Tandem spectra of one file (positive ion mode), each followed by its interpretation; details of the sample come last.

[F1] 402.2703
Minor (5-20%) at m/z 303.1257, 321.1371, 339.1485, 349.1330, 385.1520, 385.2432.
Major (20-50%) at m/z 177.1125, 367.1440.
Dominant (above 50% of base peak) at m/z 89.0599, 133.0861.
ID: C17H40NO9+; most likely C17H36O9 as [M+NH4]+. No structure assigned. Likely class: Organooxygen compounds. Confidence 0.97. Retention time: 4.0 min.
Fragment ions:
89.0599 C4H9O2+
133.0861 C6H13O3+
177.1125 C8H17O4+
385.2432 C17H37O9+

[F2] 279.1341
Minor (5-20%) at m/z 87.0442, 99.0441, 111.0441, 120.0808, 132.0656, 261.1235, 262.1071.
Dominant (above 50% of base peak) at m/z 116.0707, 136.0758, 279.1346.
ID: [M+H]+ of C14H18N2O4. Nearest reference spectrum tyrosyl-proline, NC(Cc1ccc(O)cc1)C(=O)N1CCCC1C(=O)O; the fit is partial, so an isomer is as likely. Compound class: Organic acids and derivatives / Carboxylic acids and derivatives. Retention time: 2.2 min.
Fragment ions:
116.0707 C5H10NO2+
120.0808 C8H10N+
132.0656 C5H10NO3+
136.0758 C8H10NO+
262.1071 C14H16NO4+
279.1346 precursor

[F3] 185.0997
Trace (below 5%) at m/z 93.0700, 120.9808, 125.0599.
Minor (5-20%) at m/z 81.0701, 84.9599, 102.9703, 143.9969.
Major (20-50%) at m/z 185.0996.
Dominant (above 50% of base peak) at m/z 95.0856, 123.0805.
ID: Ion formula C10H17OS+; adduct and structure open. Confidence 1.00. Retention time: 1.7 min.
Fragment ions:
81.0701 C6H9+
93.0700 C7H9+
95.0856 C7H11+
123.0805 C8H11O+
185.0996 precursor

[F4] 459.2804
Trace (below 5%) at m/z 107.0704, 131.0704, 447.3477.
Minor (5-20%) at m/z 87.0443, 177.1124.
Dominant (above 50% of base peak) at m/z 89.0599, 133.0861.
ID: Ion formula C20H43O11+; adduct and structure open. Likely class: Organooxygen compounds. Confidence 0.99. Retention time: 4.1 min.
Fragment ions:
87.0443 C4H7O2+
89.0599 C4H9O2+
133.0861 C6H13O3+
177.1124 C8H17O4+

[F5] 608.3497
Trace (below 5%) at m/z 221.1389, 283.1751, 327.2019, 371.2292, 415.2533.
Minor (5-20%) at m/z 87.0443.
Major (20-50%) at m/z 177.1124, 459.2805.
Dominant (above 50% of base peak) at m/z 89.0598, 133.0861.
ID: C25H54NO15+; most likely C25H50O15 as [M+NH4]+. No structure assigned. Likely class: Organooxygen compounds. Confidence 0.93. Retention time: 4.0 min.
Candidates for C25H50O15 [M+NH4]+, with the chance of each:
OCCOCCOCCOCCOCCOCCOCCOCCOCCOCCOC1OCC(O)C(O)C1O (in silico): 0.13
OCCOCCOCCOCCOCCOCCOCCOCCOCCOCCOC1OC(CO)C(O)C1O (in silico): 0.06
O=C(O)OCCOCCOCCOCCOCCOCCOCCOCCOCCOCCOCCOCCO: 0.04
none of these: 0.77
Fragment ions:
87.0443 C4H7O2+
89.0598 C4H9O2+
133.0861 C6H13O3+
177.1124 C8H17O4+
221.1389 C10H21O5+
459.2805 C20H43O11+

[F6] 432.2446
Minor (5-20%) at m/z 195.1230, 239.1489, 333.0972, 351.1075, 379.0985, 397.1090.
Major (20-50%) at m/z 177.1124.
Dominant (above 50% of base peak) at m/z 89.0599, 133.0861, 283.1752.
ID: C17H38NO11+; most likely C17H34O11 as [M+NH4]+. No structure assigned. Confidence 0.95. Retention time: 3.0 min.
Fragment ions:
89.0599 C4H9O2+
133.0861 C6H13O3+
177.1124 C8H17O4+
195.1230 C8H19O5+
239.1489 C10H23O6+
283.1752 C12H27O7+

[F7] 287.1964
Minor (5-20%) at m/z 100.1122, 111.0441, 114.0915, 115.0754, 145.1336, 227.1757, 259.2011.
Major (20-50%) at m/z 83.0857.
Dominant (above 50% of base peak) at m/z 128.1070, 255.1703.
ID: Ion formula C14H27N2O4+; adduct and structure open. Confidence 1.00. Retention time: 4.7 min.
Fragment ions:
83.0857 C6H11+
100.1122 C6H14N+
111.0441 C6H7O2+
114.0915 C6H12NO+
115.0754 C6H11O2+
128.1070 C7H14NO+
145.1336 C7H17N2O+
227.1757 C12H23N2O2+
255.1703 C13H23N2O3+
259.2011 C13H27N2O3+

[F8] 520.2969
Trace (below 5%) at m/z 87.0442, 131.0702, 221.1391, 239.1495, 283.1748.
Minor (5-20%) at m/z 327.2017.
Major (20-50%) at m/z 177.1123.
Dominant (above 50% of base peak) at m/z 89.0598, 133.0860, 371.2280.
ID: C21H46NO13+; most likely C21H42O13 as [M+NH4]+. No structure assigned. Likely class: Organooxygen compounds. Confidence 0.93. Retention time: 3.5 min.
Candidates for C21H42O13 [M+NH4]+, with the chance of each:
OCCOCCOCCOCCOCCOCCOCCOCCOC1OCC(O)C(O)C1O (in silico): 0.10
OCCOCCOCCOCCOCCOCCOCCOCCOC1OC(CO)C(O)C1O (in silico): 0.05
none of these: 0.85
Fragment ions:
87.0442 C4H7O2+
89.0598 C4H9O2+
133.0860 C6H13O3+
177.1123 C8H17O4+
283.1748 C12H27O7+
327.2017 C14H31O8+
371.2280 C16H35O9+

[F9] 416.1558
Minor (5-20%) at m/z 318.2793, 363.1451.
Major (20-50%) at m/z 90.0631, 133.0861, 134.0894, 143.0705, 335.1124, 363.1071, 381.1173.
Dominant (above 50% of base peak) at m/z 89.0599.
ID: C18H26NO10+; most likely C18H22O10 as [M+NH4]+. No structure assigned. Confidence 0.95. Retention time: 3.8 min.
Fragment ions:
89.0599 C4H9O2+
133.0861 C6H13O3+
143.0705 C7H11O3+
335.1124 C17H19O7+
363.1071 C18H19O8+
381.1173 C18H21O9+

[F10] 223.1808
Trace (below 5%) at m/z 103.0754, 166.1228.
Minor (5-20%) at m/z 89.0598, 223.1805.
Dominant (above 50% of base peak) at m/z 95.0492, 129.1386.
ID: C13H23N2O+; most likely C13H22N2O as [M+H]+. No structure assigned. Confidence 0.99. Retention time: 3.2 min.
Candidates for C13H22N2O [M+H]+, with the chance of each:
Nigragillin, CC=CC=CC(=O)N1CC(C)N(C)CC1C: 0.34
none of these: 0.66
Fragment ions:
95.0492 C6H7O+
129.1386 C7H17N2+
166.1228 C10H16NO+
223.1805 precursor

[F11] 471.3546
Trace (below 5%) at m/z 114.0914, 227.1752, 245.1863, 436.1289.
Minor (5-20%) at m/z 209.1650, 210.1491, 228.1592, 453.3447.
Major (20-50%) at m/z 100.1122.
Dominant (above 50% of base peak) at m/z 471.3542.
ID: C24H47N4O5+; most likely C24H46N4O5 as [M+H]+. No structure assigned. Likely class: Fatty Acyls. Confidence 0.93. Retention time: 3.9 min.
Fragment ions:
100.1122 C6H14N+
114.0914 C6H12NO+
209.1650 C12H21N2O+
210.1491 C12H20NO2+
227.1752 C12H23N2O2+
228.1592 C12H22NO3+
245.1863 C12H25N2O3+
453.3447 C24H45N4O4+
471.3542 precursor

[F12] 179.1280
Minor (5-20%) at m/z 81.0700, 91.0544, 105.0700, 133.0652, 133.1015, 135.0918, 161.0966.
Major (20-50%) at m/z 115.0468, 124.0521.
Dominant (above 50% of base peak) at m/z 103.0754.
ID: C8H19O4+; most likely C8H18O4 as [M+H]+. No structure assigned. Confidence 0.94. Retention time: 2.6 min.
Candidates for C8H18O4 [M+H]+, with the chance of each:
2-(2-(2-ethoxyethoxy)ethoxy)ethanol, COCCOCCOCCOC: 0.13
3-[3-(2-hydroxyethoxy)propoxy]propan-1-ol, OCCCOCCCOCCO: 0.04
none of these: 0.83
Fragment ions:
81.0700 C6H9+
91.0544 C7H7+
103.0754 C5H11O2+

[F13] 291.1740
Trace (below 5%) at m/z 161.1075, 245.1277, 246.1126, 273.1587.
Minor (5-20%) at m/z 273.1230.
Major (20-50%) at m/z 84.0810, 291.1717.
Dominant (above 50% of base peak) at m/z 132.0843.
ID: C13H27N2O3S+; most likely C13H26N2O3S as [M+H]+. No structure assigned. Likely class: Carboxylic acids and derivatives. Confidence 0.98. Retention time: 3.6 min.
Fragment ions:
84.0810 C5H10N+
132.0843 C6H14NS+
161.1075 C10H13N2+
291.1717 precursor

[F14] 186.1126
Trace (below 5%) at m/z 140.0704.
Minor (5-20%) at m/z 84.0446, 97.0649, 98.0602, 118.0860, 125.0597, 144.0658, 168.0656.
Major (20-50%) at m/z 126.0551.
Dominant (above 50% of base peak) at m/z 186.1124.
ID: Ion formula C9H16NO3+; adduct and structure open. Confidence 0.96. Retention time: 1.3 min.
Fragment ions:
84.0446 C4H6NO+
97.0649 C6H9O+
98.0602 C5H8NO+
118.0860 C5H12NO2+
125.0597 C7H9O2+
126.0551 C6H8NO2+
140.0704 C7H10NO2+
144.0658 C6H10NO3+
186.1124 precursor

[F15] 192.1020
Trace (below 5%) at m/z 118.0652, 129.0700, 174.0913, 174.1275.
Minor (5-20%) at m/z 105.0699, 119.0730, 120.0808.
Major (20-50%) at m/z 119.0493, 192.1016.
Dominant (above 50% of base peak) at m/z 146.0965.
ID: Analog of 2-Hydroxy-N-phenylpropanamide (CC(O)C(=O)Nc1ccccc1); mass difference +26.0157, +C2H2. Ion C11H14NO2+, neutral C11H13NO2. Treat the relationship as a lead only. Retention time: 2.0 min.
Fragment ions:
105.0699 C8H9+
118.0652 C8H8N+
120.0808 C8H10N+
129.0700 C10H9+
146.0965 C10H12N+
174.0913 C11H12NO+
192.1016 precursor

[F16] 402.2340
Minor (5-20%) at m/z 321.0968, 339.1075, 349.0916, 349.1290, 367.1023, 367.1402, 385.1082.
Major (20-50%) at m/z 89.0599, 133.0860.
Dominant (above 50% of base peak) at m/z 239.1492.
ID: C16H36NO10+; most likely C16H32O10 as [M+NH4]+. No structure assigned. Likely class: Organooxygen compounds. Confidence 0.97. Retention time: 3.0 min.
Fragment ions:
89.0599 C4H9O2+
133.0860 C6H13O3+
239.1492 C10H23O6+

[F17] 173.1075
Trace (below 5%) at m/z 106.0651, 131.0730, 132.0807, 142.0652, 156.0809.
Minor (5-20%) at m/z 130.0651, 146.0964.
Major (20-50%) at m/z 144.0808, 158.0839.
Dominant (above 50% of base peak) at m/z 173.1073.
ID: Ion formula C11H13N2+; adduct and structure open. Confidence 1.00. Retention time: 4.1 min.
Fragment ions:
106.0651 C7H8N+
130.0651 C9H8N+
142.0652 C10H8N+
144.0808 C10H10N+
146.0964 C10H12N+
156.0809 C11H10N+
158.0839 C10H10N2+•
173.1073 precursor

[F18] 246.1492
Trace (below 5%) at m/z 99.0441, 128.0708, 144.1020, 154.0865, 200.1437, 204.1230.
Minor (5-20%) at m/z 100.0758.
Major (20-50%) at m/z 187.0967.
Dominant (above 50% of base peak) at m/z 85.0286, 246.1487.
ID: Best ion formula, uncertain: C15H20NO2+. Confidence 0.88. Retention time: 3.0 min.
Fragment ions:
85.0286 C4H5O2+
99.0441 C5H7O2+
100.0758 C5H10NO+
128.0708 C6H10NO2+
246.1487 precursor

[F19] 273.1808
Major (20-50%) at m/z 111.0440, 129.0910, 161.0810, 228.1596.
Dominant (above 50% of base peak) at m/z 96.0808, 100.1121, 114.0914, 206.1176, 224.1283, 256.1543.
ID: C13H25N2O4+; most likely C13H24N2O4 as [M+H]+. No structure assigned. Likely class: Fatty Acyls. Confidence 0.92. Retention time: 4.2 min.
Candidates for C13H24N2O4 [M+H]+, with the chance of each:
COC(=O)CCCCCNC(=O)CCCCC(N)=O (in silico): 0.19
none of these: 0.81
Fragment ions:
96.0808 C6H10N+
100.1121 C6H14N+
111.0440 C6H7O2+
114.0914 C6H12NO+
129.0910 C7H13O2+
161.0810 C7H13O4+
206.1176 C12H16NO2+
224.1283 C12H18NO3+
228.1596 C12H22NO3+
256.1543 C13H22NO4+

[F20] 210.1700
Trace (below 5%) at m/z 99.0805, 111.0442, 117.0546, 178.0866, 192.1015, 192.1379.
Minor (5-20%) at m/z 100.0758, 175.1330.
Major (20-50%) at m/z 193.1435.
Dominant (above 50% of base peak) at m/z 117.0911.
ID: C9H24NO4+; most likely C9H20O4 as [M+NH4]+. No structure assigned. Likely class: Organooxygen compounds. Confidence 0.97. Retention time: 3.4 min.
Candidates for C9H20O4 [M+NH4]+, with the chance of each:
1-[2-(2-hydroxypropoxy)propoxy]propan-2-ol, CC(O)COCC(C)OCC(C)O: 0.12
3-[3-(3-hydroxypropoxy)propoxy]propan-1-ol, OCCCOCCCOCCCO: 0.08
none of these: 0.80
Fragment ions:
99.0805 C6H11O+
117.0911 C6H13O2+
175.1330 C9H19O3+
193.1435 C9H21O4+

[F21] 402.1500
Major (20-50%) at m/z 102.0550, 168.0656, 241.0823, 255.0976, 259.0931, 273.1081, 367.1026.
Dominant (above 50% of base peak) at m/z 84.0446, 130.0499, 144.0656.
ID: Ion formula C16H24N3O9+; adduct and structure open. Likely class: Carboxylic acids and derivatives. Confidence 0.97. Retention time: 2.4 min.
Fragment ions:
84.0446 C4H6NO+
102.0550 C4H8NO2+
130.0499 C5H8NO3+
144.0656 C6H10NO3+
168.0656 C8H10NO3+
241.0823 C10H13N2O5+
255.0976 C11H15N2O5+
259.0931 C10H15N2O6+
273.1081 C11H17N2O6+

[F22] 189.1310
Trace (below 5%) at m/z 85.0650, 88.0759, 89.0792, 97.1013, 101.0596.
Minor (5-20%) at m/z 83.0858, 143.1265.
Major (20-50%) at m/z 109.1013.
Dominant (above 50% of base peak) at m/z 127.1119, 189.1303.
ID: Ion formula C10H21OS+; adduct and structure open. Confidence 0.96. Retention time: 3.3 min.
Candidates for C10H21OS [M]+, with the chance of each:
CC(=O)CCCCCC[S+](C)C (in silico): 0.11
none of these: 0.89
Fragment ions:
83.0858 C6H11+
109.1013 C8H13+
127.1119 C8H15O+
189.1303 precursor

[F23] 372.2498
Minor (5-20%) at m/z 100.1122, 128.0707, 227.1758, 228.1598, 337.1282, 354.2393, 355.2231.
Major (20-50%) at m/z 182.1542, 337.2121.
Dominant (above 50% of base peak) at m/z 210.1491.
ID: C18H34N3O5+; most likely C18H33N3O5 as [M+H]+. No structure assigned. Confidence 0.83. Retention time: 3.9 min.
Fragment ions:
100.1122 C6H14N+
128.0707 C6H10NO2+
182.1542 C11H20NO+
210.1491 C12H20NO2+
227.1758 C12H23N2O2+
228.1598 C12H22NO3+
337.2121 C18H29N2O4+
354.2393 C18H32N3O4+
355.2231 C18H31N2O5+

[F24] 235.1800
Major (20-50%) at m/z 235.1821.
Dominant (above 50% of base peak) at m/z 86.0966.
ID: C14H23N2O+; most likely C14H22N2O as [M+H]+. No structure assigned. Confidence 0.99. Retention time: 3.9 min.
Fragment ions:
86.0966 C5H12N+
235.1821 precursor

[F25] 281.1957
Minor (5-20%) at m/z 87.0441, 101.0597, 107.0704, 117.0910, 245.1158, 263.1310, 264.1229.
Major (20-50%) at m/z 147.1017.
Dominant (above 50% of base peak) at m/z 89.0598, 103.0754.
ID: C13H29O6+; most likely C13H28O6 as [M+H]+. No structure assigned. Likely class: Organooxygen compounds. Confidence 0.99. Retention time: 4.2 min.
Fragment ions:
87.0441 C4H7O2+
89.0598 C4H9O2+
101.0597 C5H9O2+
103.0754 C5H11O2+
107.0704 C4H11O3+
117.0910 C6H13O2+
147.1017 C7H15O3+

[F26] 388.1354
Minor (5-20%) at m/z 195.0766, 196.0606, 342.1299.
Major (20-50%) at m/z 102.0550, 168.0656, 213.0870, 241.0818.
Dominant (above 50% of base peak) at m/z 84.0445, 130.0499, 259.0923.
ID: C15H22N3O9+; most likely C15H21N3O9 as [M+H]+. No structure assigned. Likely class: Carboxylic acids and derivatives. Confidence 0.77. Retention time: 1.4 min.
Fragment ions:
84.0445 C4H6NO+
102.0550 C4H8NO2+
130.0499 C5H8NO3+
168.0656 C8H10NO3+
195.0766 C9H11N2O3+
196.0606 C9H10NO4+
213.0870 C9H13N2O4+
241.0818 C10H13N2O5+
259.0923 C10H15N2O6+
342.1299 C14H20N3O7+

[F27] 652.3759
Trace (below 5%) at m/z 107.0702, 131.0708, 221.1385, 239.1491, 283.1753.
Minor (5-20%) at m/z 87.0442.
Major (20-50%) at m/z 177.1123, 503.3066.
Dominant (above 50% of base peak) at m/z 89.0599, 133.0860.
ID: C27H58NO16+; most likely C27H54O16 as [M+NH4]+. No structure assigned. Likely class: Organooxygen compounds. Confidence 0.96. Retention time: 4.1 min.
Candidates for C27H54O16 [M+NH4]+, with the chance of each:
OCCOCCOCCOCCOCCOCCOCCOCCOCCOCCOCCOC1OCC(O)C(O)C1O (in silico): 0.13
OCCOCCOCCOCCOCCOCCOCCOCCOCCOCCOCCOC1OC(CO)C(O)C1O (in silico): 0.03
COC(=O)C(O)C(O)COCCOCCOCCOCCOCCOCCOCCOCCOCCOCCOCCO (in silico): 0.03
none of these: 0.81
Fragment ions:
87.0442 C4H7O2+
89.0599 C4H9O2+
133.0860 C6H13O3+
177.1123 C8H17O4+
221.1385 C10H21O5+
503.3066 C22H47O12+

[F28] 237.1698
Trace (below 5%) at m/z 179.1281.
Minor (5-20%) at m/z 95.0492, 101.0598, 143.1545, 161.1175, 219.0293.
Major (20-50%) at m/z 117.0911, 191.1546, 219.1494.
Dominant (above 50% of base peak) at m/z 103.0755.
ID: C11H25O5+; most likely C11H24O5 as [M+H]+. No structure assigned. Likely class: Organooxygen compounds. Confidence 0.94. Retention time: 3.9 min.
Fragment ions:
95.0492 C6H7O+
101.0598 C5H9O2+
103.0755 C5H11O2+
117.0911 C6H13O2+
161.1175 C8H17O3+

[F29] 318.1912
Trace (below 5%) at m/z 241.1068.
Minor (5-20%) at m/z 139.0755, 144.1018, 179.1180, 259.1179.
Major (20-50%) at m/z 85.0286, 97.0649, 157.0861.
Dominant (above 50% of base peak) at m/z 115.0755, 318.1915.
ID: Ion formula C15H28NO6+; adduct and structure open. Confidence 0.99. Retention time: 2.0 min.
Fragment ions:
85.0286 C4H5O2+
97.0649 C6H9O+
115.0755 C6H11O2+
139.0755 C8H11O2+
144.1018 C7H14NO2+
157.0861 C8H13O3+
241.1068 C12H17O5+
259.1179 C12H19O6+
318.1915 precursor

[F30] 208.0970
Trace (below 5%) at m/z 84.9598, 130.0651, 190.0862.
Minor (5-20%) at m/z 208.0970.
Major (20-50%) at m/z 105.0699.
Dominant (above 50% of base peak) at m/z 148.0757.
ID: C11H14NO3+; most likely C11H13NO3 as [M+H]+. No structure assigned. Confidence 0.91. Retention time: 5.0 min.
Candidates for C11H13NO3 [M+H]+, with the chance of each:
methyl 2-oxo-2-(2-phenylethylamino)acetate, COC(=O)C(=O)NCCc1ccccc1: 0.22
3-oxo-3-(2-phenylethylamino)propanoic acid, O=C(O)CC(=O)NCCc1ccccc1 (in silico): 0.14
none of these: 0.64
Fragment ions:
105.0699 C8H9+
148.0757 C9H10NO+
208.0970 precursor

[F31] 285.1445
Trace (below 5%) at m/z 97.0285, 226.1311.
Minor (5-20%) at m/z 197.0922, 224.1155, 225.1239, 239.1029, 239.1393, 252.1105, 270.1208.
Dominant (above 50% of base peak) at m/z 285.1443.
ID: Ion formula C13H21N2O5+; adduct and structure open. Likely class: Carboxylic acids and derivatives. Confidence 1.00. Retention time: 0.9 min.
Fragment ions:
97.0285 C5H5O2+
197.0922 C9H13N2O3+
224.1155 C11H16N2O3+•
225.1239 C11H17N2O3+
226.1311 C11H18N2O3+•
239.1029 C11H15N2O4+
239.1393 C12H19N2O3+
252.1105 C12H16N2O4+•
270.1208 C12H18N2O5+•
285.1443 precursor

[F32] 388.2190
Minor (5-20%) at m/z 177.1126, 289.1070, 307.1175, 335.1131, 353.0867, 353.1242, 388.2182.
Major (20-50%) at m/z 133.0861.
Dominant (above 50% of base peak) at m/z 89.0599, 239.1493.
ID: C15H34NO10+; most likely C15H30O10 as [M+NH4]+. No structure assigned. Confidence 0.95. Retention time: 2.6 min.
Fragment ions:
89.0599 C4H9O2+
133.0861 C6H13O3+
177.1126 C8H17O4+
239.1493 C10H23O6+
388.2182 precursor

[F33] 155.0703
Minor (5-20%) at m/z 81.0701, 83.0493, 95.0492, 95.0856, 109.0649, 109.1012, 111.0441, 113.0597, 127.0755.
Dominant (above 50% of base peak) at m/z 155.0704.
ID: Ion formula C8H11O3+; adduct and structure open. May be an in-source fragment. Confidence 1.00. Retention time: 4.6 min.
Fragment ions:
81.0701 C6H9+
83.0493 C5H7O+
95.0492 C6H7O+
109.0649 C7H9O+
111.0441 C6H7O2+
113.0597 C6H9O2+
127.0755 C7H11O2+
155.0704 precursor

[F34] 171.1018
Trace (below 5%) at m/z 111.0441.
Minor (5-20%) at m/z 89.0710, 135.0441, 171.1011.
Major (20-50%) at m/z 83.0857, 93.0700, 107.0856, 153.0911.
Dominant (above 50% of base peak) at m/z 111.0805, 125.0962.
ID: Ion formula C9H15O3+; adduct and structure open. Confidence 1.00. Retention time: 4.3 min.
Fragment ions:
83.0857 C6H11+
93.0700 C7H9+
107.0856 C8H11+
111.0441 C6H7O2+
111.0805 C7H11O+
125.0962 C8H13O+
153.0911 C9H13O2+
171.1011 precursor

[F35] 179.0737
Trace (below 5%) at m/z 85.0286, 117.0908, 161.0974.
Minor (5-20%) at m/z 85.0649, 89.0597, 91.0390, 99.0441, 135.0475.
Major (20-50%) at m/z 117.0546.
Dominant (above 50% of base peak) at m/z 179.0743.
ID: Best ion formula, uncertain: C7H15O3S+. Confidence 0.86. Retention time: 0.7 min.
Candidates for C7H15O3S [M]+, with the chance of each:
4-dimethylsulfonio-2-methoxybutyrate, COC(CC[S+](C)C)C(=O)O: 0.30
(4-carboxy-3-hydroxybutyl)-dimethylsulfanium, C[S+](C)CCC(O)CC(=O)O: 0.18
none of these: 0.52
Fragment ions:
85.0286 C4H5O2+
85.0649 C5H9O+
89.0597 C4H9O2+
91.0390 C3H7O3+
99.0441 C5H7O2+
117.0546 C5H9O3+
117.0908 C6H13O2+
135.0475 C5H11O2S+
179.0743 precursor

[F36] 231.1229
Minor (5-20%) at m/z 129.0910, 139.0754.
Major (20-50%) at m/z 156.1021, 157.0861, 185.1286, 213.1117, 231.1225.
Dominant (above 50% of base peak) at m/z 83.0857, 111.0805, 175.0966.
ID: Ion formula C11H19O5+; adduct and structure open. Confidence 0.99. Retention time: 4.2 min.
Candidates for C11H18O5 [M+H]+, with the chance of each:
8-(oxiran-2-ylmethoxy)-8-oxooctanoic acid, O=C(O)CCCCCCC(=O)OCC1CO1: 0.24
O=C1CCCCCCC(=O)OC(CO)CO1 (in silico): 0.03
none of these: 0.73
Fragment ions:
83.0857 C6H11+
111.0805 C7H11O+
129.0910 C7H13O2+
139.0754 C8H11O2+
157.0861 C8H13O3+
175.0966 C8H15O4+
213.1117 C11H17O4+
231.1225 precursor

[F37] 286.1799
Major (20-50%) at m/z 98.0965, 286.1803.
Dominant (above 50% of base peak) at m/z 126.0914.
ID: Ion formula C18H24NO2+; adduct and structure open. Confidence 0.97. Retention time: 4.9 min.
Fragment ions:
98.0965 C6H12N+
126.0914 C7H12NO+
286.1803 precursor

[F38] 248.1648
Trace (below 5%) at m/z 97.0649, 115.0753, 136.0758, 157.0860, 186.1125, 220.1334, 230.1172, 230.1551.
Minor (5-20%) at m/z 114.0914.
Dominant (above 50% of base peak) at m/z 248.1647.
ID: Ion formula C15H22NO2+; adduct and structure open. Confidence 0.94. Retention time: 2.6 min.
Fragment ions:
97.0649 C6H9O+
114.0914 C6H12NO+
115.0753 C6H11O2+
136.0758 C8H10NO+
220.1334 C13H18NO2+
248.1647 precursor

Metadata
Source given for the study: environmental samples
Instrument: Q Exactive
Run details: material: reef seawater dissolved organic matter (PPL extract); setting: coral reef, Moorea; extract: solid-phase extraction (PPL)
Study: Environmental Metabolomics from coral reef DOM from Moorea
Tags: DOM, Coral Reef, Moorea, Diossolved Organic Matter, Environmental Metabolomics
